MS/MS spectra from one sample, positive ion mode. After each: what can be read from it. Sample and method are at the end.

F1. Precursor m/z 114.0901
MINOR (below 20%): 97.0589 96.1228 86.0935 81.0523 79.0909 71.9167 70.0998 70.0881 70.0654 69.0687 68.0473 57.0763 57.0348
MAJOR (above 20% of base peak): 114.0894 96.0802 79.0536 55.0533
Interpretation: The ion is C6H12NO+. RT 6.2 min.
Peak assignments: 55.0533: C4H7+ (loss of C2H5NO); 69.0687: C5H9+ (loss of CH3NO); 70.0654: C4H8N+ (loss of C2H4O); 79.0536: C6H7+ (loss of H2O + NH3); 96.0802: C6H10N+ (loss of H2O); 114.0894: precursor

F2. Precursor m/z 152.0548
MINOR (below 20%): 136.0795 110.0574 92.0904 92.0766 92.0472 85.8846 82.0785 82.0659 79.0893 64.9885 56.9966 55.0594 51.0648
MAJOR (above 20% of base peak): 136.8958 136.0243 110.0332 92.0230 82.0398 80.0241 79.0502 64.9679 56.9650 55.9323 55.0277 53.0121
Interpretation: The ion is C5H6N5O+. Likely class: Imidazopyrimidines. RT 2.4 min.
Peak assignments: 53.0121: C2HN2+ (loss of C3H5N3O); 55.0277: C2H3N2+ (loss of C3H3N3O); 80.0241: C3H2N3+ (loss of C2H4N2O); 82.0398: C3H4N3+ (loss of C2H2N2O); 92.0230: C4H2N3+ (loss of CH4N2O); 110.0332: C4H4N3O+ (loss of CH2N2)

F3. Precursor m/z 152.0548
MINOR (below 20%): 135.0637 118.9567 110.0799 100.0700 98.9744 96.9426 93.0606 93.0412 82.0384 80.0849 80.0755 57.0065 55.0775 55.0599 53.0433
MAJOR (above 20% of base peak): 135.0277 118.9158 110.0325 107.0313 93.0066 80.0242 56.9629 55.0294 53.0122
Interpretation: The ion is C5H6N5O+. RT 2.3 min.
Peak assignments: 53.0122: C2HN2+ (loss of C3H5N3O); 55.0294: C2H3N2+ (loss of C3H3N3O); 80.0242: C3H2N3+ (loss of C2H4N2O); 82.0384: C3H4N3+ (loss of C2H2N2O); 93.0066: C4HN2O+ (loss of CH5N3)

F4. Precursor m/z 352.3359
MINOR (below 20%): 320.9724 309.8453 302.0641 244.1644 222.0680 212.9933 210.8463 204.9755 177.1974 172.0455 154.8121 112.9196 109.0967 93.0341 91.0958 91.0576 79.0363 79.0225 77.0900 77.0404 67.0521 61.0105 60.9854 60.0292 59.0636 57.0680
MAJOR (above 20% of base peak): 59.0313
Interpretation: Unassigned. RT 6.9 min.

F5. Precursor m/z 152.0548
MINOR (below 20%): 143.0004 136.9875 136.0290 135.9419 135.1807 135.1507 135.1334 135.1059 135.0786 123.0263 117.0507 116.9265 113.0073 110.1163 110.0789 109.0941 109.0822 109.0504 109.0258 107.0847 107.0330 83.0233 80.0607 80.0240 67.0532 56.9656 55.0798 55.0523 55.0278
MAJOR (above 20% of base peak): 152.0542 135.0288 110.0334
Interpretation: The ion is C5H6N5O+. RT 2.3 min.
Peak assignments: 55.0278: C2H3N2+ (loss of C3H3N3O); 80.0240: C3H2N3+ (loss of C2H4N2O); 83.0233: C3H3N2O+ (loss of C2H3N3); 109.0504: C4H5N4+ (loss of HNCO); 110.0334: C4H4N3O+ (loss of CH2N2); 135.0288: C5H3N4O+ (loss of NH3); 152.0542: precursor

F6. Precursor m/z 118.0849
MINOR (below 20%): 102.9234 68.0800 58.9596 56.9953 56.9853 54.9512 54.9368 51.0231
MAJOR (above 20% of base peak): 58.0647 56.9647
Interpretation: The ion is C5H12NO2+. RT 1.9 min.
Peak assignments: 51.0231: C4H3+ (loss of CH9NO2); 58.0647: C3H8N+ (loss of C2H4O2)

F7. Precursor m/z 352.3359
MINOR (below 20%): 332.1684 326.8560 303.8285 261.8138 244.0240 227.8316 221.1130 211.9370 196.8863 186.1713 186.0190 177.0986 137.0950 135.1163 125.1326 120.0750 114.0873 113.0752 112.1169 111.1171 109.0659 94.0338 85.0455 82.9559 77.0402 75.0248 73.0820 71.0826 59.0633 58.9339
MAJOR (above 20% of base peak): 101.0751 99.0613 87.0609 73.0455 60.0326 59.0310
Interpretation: Not annotated. RT 6.2 min.

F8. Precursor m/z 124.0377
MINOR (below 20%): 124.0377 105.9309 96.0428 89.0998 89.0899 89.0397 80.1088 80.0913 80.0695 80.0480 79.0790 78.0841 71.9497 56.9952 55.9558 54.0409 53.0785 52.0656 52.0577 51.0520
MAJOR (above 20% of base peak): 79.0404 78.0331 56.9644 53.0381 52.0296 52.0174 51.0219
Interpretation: Formula C6H5NO2, ion [M+H]+. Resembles nicotinic acid (O=C(O)c1cccnc1) but not peak for peak; possibly an isomer. Could also be Isonicotinic acid (O=C(O)c1ccncc1). Belongs to Organoheterocyclic compounds > Pyridines and derivatives. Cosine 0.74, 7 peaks. RT 2.1 min.
Peak assignments: 51.0219: C4H3+ (loss of C2H3NO2); 52.0174: C3H2N+ (loss of C3H4O2); 53.0381: C4H5+ (loss of C2HNO2); 78.0331: C5H4N+ (loss of CH2O2); 79.0404: C5H5N+•; 80.0480: C5H6N+ (loss of CO2); 124.0377: precursor

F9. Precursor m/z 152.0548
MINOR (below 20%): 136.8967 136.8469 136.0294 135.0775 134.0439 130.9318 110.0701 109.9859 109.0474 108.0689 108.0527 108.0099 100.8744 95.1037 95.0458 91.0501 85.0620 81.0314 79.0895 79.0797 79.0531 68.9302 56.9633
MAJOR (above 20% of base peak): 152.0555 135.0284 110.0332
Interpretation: The ion is C5H6N5O+. RT 2.5 min.
Peak assignments: 81.0314: C3H3N3+•; 110.0332: C4H4N3O+ (loss of CH2N2); 135.0284: C5H3N4O+ (loss of NH3); 152.0555: precursor

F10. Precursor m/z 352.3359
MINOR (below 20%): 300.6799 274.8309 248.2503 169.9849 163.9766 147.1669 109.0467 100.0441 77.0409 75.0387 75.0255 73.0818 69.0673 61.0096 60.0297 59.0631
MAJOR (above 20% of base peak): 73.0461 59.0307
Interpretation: Unknown. RT 5.9 min.

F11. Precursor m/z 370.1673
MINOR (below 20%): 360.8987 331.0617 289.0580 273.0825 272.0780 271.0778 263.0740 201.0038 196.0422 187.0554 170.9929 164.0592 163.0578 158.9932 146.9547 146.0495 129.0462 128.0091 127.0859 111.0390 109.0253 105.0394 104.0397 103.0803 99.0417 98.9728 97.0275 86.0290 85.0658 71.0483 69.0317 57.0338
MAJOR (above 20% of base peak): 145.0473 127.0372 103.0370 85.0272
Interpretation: Likely formula C14H24O10 ([M+NH4]+, ion C14H28NO10+). Likely class: Saccharolipids. RT 5.0 min.
Ranked candidates for C14H24O10 [M+NH4]+: CCOC1OC(COC(=O)CC(C)(O)CC(=O)O)C(O)C(O)C1O, p=0.23; CCOC1OC(CO)C(OC(=O)CC(C)(O)CC(=O)O)C(O)C1O, p=0.07; other, p=0.70
Peak assignments: 57.0338: C3H5O+; 71.0483: C4H7O+; 85.0272: C4H5O2+; 97.0275: C5H5O2+; 103.0370: C4H7O3+; 127.0372: C6H7O3+; 145.0473: C6H9O4+; 163.0578: C6H11O5+; 271.0778: C12H15O7+ (loss of C2H13NO3)

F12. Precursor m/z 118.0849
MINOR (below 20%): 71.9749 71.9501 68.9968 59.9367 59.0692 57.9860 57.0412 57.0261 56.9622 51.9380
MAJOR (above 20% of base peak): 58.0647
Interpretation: The ion is C5H12NO2+. RT 1.8 min.
Peak assignments: 58.0647: C3H8N+ (loss of C2H4O2)

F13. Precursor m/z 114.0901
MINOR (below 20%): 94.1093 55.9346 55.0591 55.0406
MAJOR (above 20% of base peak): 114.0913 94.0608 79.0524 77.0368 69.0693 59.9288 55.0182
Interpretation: Likely formula C6H11NO ([M+H]+, ion C6H12NO+). RT 6.2 min.
Ranked candidates for C6H11NO [M+H]+: Caprolactam, OC1=NCCCCC1, p=0.27; 3-propan-2-ylazetidin-2-one, CC(C)C1CNC1=O, p=0.03; other, p=0.70
Peak assignments: 55.0182: C3H3O+ (loss of C3H9N); 69.0693: C5H9+ (loss of CH3NO); 114.0913: precursor

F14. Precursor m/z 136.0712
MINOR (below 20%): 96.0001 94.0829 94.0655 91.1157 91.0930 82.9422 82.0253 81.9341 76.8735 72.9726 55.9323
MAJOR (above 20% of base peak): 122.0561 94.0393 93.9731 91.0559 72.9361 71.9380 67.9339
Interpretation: No annotation. RT 6.1 min.

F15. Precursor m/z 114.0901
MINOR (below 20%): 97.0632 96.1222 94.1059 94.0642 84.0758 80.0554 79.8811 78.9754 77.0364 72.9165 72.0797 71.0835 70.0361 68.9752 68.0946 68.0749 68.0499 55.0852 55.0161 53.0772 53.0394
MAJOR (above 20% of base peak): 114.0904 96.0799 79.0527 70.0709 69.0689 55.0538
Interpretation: The ion is C6H12NO+. RT 5.9 min.
Peak assignments: 55.0538: C4H7+ (loss of C2H5NO); 68.0499: C4H6N+ (loss of C2H6O); 69.0689: C5H9+ (loss of CH3NO); 72.0797: C4H10N+ (loss of C2H2O); 79.0527: C6H7+ (loss of H2O + NH3); 96.0799: C6H10N+ (loss of H2O); 97.0632: C6H9O+ (loss of NH3); 114.0904: precursor

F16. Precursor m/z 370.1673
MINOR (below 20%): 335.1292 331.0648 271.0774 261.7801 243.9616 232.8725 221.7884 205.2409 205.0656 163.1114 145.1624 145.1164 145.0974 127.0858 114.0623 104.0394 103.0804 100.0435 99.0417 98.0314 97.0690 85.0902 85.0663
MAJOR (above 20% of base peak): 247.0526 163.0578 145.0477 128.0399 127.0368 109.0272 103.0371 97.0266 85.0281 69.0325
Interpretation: The ion is C14H28NO10+. RT 5.0 min.
Peak assignments: 69.0325: C4H5O+; 85.0281: C4H5O2+; 97.0266: C5H5O2+; 103.0371: C4H7O3+; 109.0272: C6H5O2+; 145.0477: C6H9O4+; 163.0578: C6H11O5+; 271.0774: C12H15O7+ (loss of C2H13NO3); 335.1292: C14H23O9+ (loss of H2O + NH3)

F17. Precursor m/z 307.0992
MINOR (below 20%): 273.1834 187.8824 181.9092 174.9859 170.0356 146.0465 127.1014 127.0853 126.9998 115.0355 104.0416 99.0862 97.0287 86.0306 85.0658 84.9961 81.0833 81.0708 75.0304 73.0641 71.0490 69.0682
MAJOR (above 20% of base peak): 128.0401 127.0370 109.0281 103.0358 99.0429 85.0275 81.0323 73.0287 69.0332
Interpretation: The ion is C12H19O9+. RT 5.1 min.
Ranked candidates: CC(O)(CC(=O)O)CC(=O)OCC1OC(O)C(O)C(O)C1O as [M+H-H2O]+, p=0.30; OCC1=CC(O)C(O)C(OC2C(CO)OC(O)C(O)C2O)O1 as [M+H-H2O]+, p=0.04; CC(=O)OCC1OC(OC2COC(=O)C2)C(O)C(O)C1O as [M+H]+ (in silico), p=0.04; other, p=0.62
Peak assignments: 69.0332: C4H5O+; 71.0490: C4H7O+; 73.0287: C3H5O2+; 81.0323: C5H5O+; 85.0275: C4H5O2+; 97.0287: C5H5O2+; 99.0429: C5H7O2+; 109.0281: C6H5O2+; 127.0370: C6H7O3+; 174.9859: C5H3O7+

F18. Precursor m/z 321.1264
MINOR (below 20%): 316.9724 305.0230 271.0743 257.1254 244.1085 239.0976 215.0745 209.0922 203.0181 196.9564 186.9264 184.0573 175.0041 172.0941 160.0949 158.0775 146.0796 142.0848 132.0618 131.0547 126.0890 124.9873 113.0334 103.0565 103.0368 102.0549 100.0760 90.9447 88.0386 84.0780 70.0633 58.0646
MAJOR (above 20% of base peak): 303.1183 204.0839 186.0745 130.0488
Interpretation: Likely formula C12H20N2O8 ([M+H]+, ion C12H21N2O8+). RT 2.2 min.
Ranked candidates for C12H20N2O8 [M+H]+: 3-epi-3-hydroxy-2'-deoxymugineic acid, O=C(O)C(O)CCNC(CCN1CC(O)C1C(=O)O)C(=O)O, p=0.42; Mugineic acid, O=C(O)C(O)CCNC(C(=O)O)C(O)CN1CCC1C(=O)O, p=0.03; other, p=0.55
Peak assignments: 58.0646: C3H8N+; 88.0386: C3H6NO2+; 102.0549: C4H8NO2+; 113.0334: C4H5N2O2+; 130.0488: C5H8NO3+; 142.0848: C7H12NO2+; 146.0796: C6H12NO3+; 160.0949: C7H14NO3+; 186.0745: C8H12NO4+; 203.0181: C7H7O7+; 204.0839: C8H14NO5+; 215.0745: C6H15O8+

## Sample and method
Species: Brachypodium distachyon
Instrument: 6520 Quadrupole Time-of-Flight LC/MS
Strain: Bd21 and SBW25
Material: plant growth solution
Dataset: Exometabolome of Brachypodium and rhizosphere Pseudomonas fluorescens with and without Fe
Keywords: Grass, Pseudomonas, Iron deficiency, Phytosiderophore
